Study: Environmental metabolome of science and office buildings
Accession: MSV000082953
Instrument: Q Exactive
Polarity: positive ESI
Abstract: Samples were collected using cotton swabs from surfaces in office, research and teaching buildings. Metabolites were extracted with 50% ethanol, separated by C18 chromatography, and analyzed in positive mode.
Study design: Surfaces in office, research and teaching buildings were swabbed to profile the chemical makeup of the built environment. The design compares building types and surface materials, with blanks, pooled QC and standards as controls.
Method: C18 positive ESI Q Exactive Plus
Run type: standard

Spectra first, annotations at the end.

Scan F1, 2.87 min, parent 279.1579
57.071   0.13 C4H9+ | 71.086   0.04 C5H11+ | 80.948   0.05 | 81.070   0.05 C6H9+ | 84.960   0.08 | 91.055   0.04 | 95.086   0.04 | 105.070   0.03 | 149.023   1.00 C8H5O3+ | 150.026   0.03 | 182.908   0.04 | 200.918   0.20 | 210.902   0.04 | 218.929   0.05 | 228.913   0.22 | 233.132   0.03 | 246.923   0.03 | 255.909   0.11 | 256.908   0.27 | 273.921   0.03 | 274.919   0.07 | 279.157   0.15 C16H23O4+ (precursor)
Scan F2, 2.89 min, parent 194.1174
58.066   0.14 C3H8N+ | 59.050   0.02 | 89.060   0.08 | 109.959   0.02 | 133.086   0.01 | 135.044   0.39 C8H7O2+ loss of C3H9N | 136.047   0.02 | 138.066   0.07 | 141.970   0.04 | 145.028   0.02 | 148.112   0.02 C10H14N+ loss of CH2O2 | 170.973   0.06 | 177.055   0.03 | 194.117   1.00 C11H16NO2+ (precursor)
Scan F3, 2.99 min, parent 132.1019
69.070   0.05 C5H9+ loss of CH5NO2 | 86.097   1.00 C5H12N+ loss of CH2O2 | 87.044   0.05 C4H7O2+ loss of C2H7N | 87.100   0.05 | 99.004   0.13 | 122.019   0.31 | 132.102   0.05 C6H14NO2+ (precursor)
Scan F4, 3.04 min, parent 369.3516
57.070   0.12 C4H9+ | 69.070   0.10 C5H9+ | 71.086   0.08 C5H11+ | 81.070   0.36 C6H9+ | 83.086   0.07 C6H11+ | 93.070   0.07 C7H9+ | 95.086   0.33 C7H11+ | 97.101   0.11 C7H13+ | 107.086   0.09 C8H11+ | 109.101   0.31 C8H13+ | 121.101   0.08 C9H13+ | 123.116   0.10 C9H15+ | 133.101   0.08 C10H13+ | 135.117   0.31 C10H15+ | 147.117   0.55 C11H15+ | 149.133   0.12 C11H17+ | 161.132   0.40 C12H17+ | 175.148   0.23 C13H19+ | 189.164   0.11 C14H21+ | 232.928   0.10 | 243.210   0.07 | 369.351   1.00 C27H45+ (precursor)
Scan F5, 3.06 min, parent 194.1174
58.066   0.13 C3H8N+ | 59.050   0.01 | 89.060   0.06 | 95.086   0.01 | 107.086   0.01 | 109.959   0.01 | 133.086   0.01 | 135.044   0.38 C8H7O2+ loss of C3H9N | 136.048   0.02 | 138.066   0.07 | 141.970   0.03 | 148.112   0.02 C10H14N+ loss of CH2O2 | 149.060   0.01 | 170.973   0.06 | 177.054   0.03 | 194.117   1.00 C11H16NO2+ (precursor)
Scan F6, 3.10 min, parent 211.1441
57.071   0.10 C4H9+ | 70.066   0.27 C4H8N+ | 71.050   0.10 C4H7O+ | 80.948   0.10 | 81.070   0.14 C6H9+ | 84.960   0.11 | 86.097   0.54 C5H12N+ | 95.086   0.24 C7H11+ | 97.065   0.13 C6H9O+ | 98.060   0.13 C5H8NO+ | 105.034   0.15 C7H5O+ | 109.101   0.12 C8H13+ | 114.066   0.10 | 142.061   0.13 | 142.982   0.18 | 147.117   0.11 | 149.060   0.26 | 183.149   0.14 C10H19N2O+ loss of CO | 187.966   0.09 | 193.121   0.09 | 194.093   0.11 | 211.145   1.00 C11H19N2O2+ (precursor)
Scan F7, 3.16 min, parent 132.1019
69.070   0.04 C5H9+ loss of CH5NO2 | 86.097   1.00 C5H12N+ loss of CH2O2 | 87.044   0.04 C4H7O2+ loss of C2H7N | 87.100   0.04 | 99.004   0.12 | 122.019   0.29 | 132.102   0.05 C6H14NO2+ (precursor)
Scan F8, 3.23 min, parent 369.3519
57.071   0.09 C4H9+ | 69.070   0.22 C5H9+ | 71.086   0.13 C5H11+ | 81.070   0.29 C6H9+ | 83.086   0.25 C6H11+ | 95.086   0.42 C7H11+ | 97.101   0.21 C7H13+ | 105.070   0.12 C8H9+ | 109.101   0.36 C8H13+ | 121.101   0.22 C9H13+ | 123.117   0.23 C9H15+ | 133.101   0.09 C10H13+ | 135.117   0.36 C10H15+ | 140.068   0.13 | 147.116   0.57 C11H15+ | 149.132   0.23 C11H17+ | 161.132   0.60 C12H17+ | 175.148   0.21 C13H19+ | 189.163   0.09 | 232.928   0.23 | 287.273   0.09 C21H35+ loss of C6H10 | 369.351   1.00 C27H45+ (precursor)
Scan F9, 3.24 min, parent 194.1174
58.066   0.15 C3H8N+ | 59.050   0.01 | 89.060   0.07 | 107.049   0.01 | 109.959   0.02 | 133.086   0.01 | 135.044   0.39 C8H7O2+ loss of C3H9N | 136.047   0.02 | 138.066   0.06 | 141.970   0.03 | 145.028   0.01 | 148.112   0.02 C10H14N+ loss of CH2O2 | 149.060   0.01 | 170.973   0.06 | 177.055   0.03 | 194.117   1.00 C11H16NO2+ (precursor)
Scan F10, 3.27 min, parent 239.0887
57.071   0.24 C4H9+ | 67.055   0.10 C5H7+ | 69.070   0.15 C5H9+ | 71.086   0.10 C5H11+ | 81.070   0.21 C6H9+ | 83.086   0.11 C6H11+ | 84.960   0.13 | 89.060   0.63 C4H9O2+ | 95.086   0.32 C7H11+ | 105.034   0.15 C7H5O+ | 109.101   0.10 C8H13+ | 123.117   0.09 | 133.086   0.25 C6H13O3+ | 163.075   0.10 C10H11O2+ loss of H5NaO3 | 192.948   0.09 | 198.000   0.22 | 215.058   0.09 | 215.963   0.11 | 216.011   0.24 | 216.054   0.15 | 234.064   0.07 | 239.088   1.00 C10H16NaO5+ (precursor)
Scan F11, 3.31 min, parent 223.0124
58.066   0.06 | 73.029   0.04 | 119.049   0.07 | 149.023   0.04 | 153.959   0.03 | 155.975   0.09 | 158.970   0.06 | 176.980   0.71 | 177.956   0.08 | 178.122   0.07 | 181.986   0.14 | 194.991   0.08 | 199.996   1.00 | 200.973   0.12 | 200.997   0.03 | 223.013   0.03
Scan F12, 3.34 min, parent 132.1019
69.070   0.05 C5H9+ loss of CH5NO2 | 86.097   1.00 C5H12N+ loss of CH2O2 | 87.044   0.04 C4H7O2+ loss of C2H7N | 87.100   0.04 | 99.004   0.14 | 122.019   0.32 | 132.102   0.05 C6H14NO2+ (precursor)

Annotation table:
F1 (279.1579): C16H23O4+; most likely C16H22O4 as [M+H]+. No structure assigned. Class: Benzene and substituted derivatives.
Possible structures for C16H22O4 [M+H]+ (probability): 0.08 Dibutyl phthalate, CCCCOC(=O)c1ccccc1C(=O)OCCCC; 0.08 MEHP, CCCCC(CC)COC(=O)c1ccccc1C(=O)O; 0.04 Diisobutyl phthalate, CC(C)COC(=O)c1ccccc1C(=O)OCC(C)C; 0.03 Octyl hydrogen phthalate, CCCCCCCCOC(=O)c1ccccc1C(=O)O; 0.77 none of these
F2 (194.1174): Composition C11H16NO2+; not identified further.
Possible structures for C11H16NO2 [M]+ (probability): 0.15 (4-carboxyphenyl)methyl-trimethylazanium, C[N+](C)(C)Cc1ccc(C(=O)O)cc1; 0.85 none of these
F3 (132.1019): C6H14NO2+; most likely C6H13NO2 as [M+H]+. No structure assigned. Class: Carboxylic acids and derivatives.
Possible structures for C6H13NO2 [M+H]+ (probability): 0.30 Leucine, CC(C)CC(N)C(=O)O; 0.13 Isoleucine, CCC(C)C(N)C(=O)O; 0.03 Norleucine, CCCCC(N)C(=O)O; 0.54 none of these
F4 (369.3516): Composition C27H45+; not identified further. Class: Steroids and steroid derivatives.
F5 (194.1174): Composition C11H16NO2+; not identified further.
F6 (211.1441): Composition C11H19N2O2+; not identified further.
F7 (132.1019): C6H14NO2+; most likely C6H13NO2 as [M+H]+. No structure assigned. Class: Carboxylic acids and derivatives.
Possible structures for C6H13NO2 [M+H]+ (probability): 0.30 Leucine, CC(C)CC(N)C(=O)O; 0.13 Isoleucine, CCC(C)C(N)C(=O)O; 0.03 Norleucine, CCCCC(N)C(=O)O; 0.54 none of these
F8 (369.3519): Composition C27H45+; not identified further. Class: Steroids and steroid derivatives.
Possible structures (probability): 0.18 Cholestan-3-One, CC(C)CCCC(C)C1CCC2C3CCC4CC(=O)CCC4(C)C3CCC12C as [M+H-H2O]+; 0.07 5-beta-cholestan-3-beta,6-beta-diol, CC(C)CCCC(C)C1CCC2C3CC(O)C4CC(O)CCC4(C)C3CCC12C as [M+H-2H2O]+; 0.06 5beta-cholestane-3alpha,7alpha-diol, CC(C)CCCC(C)C1CCC2C3C(O)CC4CC(O)CCC4(C)C3CCC12C as [M+H-2H2O]+; 0.06 5alpha-Hydroxycholesterol, CC(C)CCCC(C)C1CCC2C3CCC4(O)CC(O)CCC4(C)C3CCC12C as [M+H-2H2O]+; 0.05 CC(C)CCCC(C)C1CCC2C3CCC4CC(O)CC(O)C4(C)C3CCC12C as [M+H-2H2O]+; 0.58 none of these
F9 (194.1174): Composition C11H16NO2+; not identified further.
Possible structures for C11H16NO2 [M]+ (probability): 0.15 (4-carboxyphenyl)methyl-trimethylazanium, C[N+](C)(C)Cc1ccc(C(=O)O)cc1; 0.85 none of these
F10 (239.0887): Composition C10H16NaO5+; not identified further. This ion alone may not settle the call.
F11 (223.0124): Unassigned.
F12 (132.1019): C6H14NO2+; most likely C6H13NO2 as [M+H]+. No structure assigned. Class: Carboxylic acids and derivatives.
Possible structures for C6H13NO2 [M+H]+ (probability): 0.30 Leucine, CC(C)CC(N)C(=O)O; 0.13 Isoleucine, CCC(C)C(N)C(=O)O; 0.03 Norleucine, CCCCC(N)C(=O)O; 0.54 none of these
